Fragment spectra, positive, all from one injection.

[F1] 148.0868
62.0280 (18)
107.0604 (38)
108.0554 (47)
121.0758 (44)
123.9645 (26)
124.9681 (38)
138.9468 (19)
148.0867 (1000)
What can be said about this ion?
Ion formula C8H10N3+; adduct and structure open. Observed at 559 s.
Annotated peaks: m/z 107.0604 C6H7N2+ (loss of C2H3N) | m/z 108.0554 C5H6N3+ (loss of C3H4) | m/z 121.0758 C7H9N2+ (loss of HCN) | m/z 148.0867 precursor

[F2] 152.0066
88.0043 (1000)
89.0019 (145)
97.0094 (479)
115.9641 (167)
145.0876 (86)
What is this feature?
Not annotated. Observed at 588 s.

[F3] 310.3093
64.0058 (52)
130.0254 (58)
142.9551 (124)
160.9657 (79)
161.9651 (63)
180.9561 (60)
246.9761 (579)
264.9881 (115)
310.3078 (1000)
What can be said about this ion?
No confident match or formula. Observed at 597 s.

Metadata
Organism or sample type: Rattus
Instrument: Q Exactive
Preparation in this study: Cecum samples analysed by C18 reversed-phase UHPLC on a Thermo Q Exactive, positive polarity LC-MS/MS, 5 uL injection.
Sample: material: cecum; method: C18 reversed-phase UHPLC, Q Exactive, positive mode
Project: SEED - Rat Cecum
MassIVE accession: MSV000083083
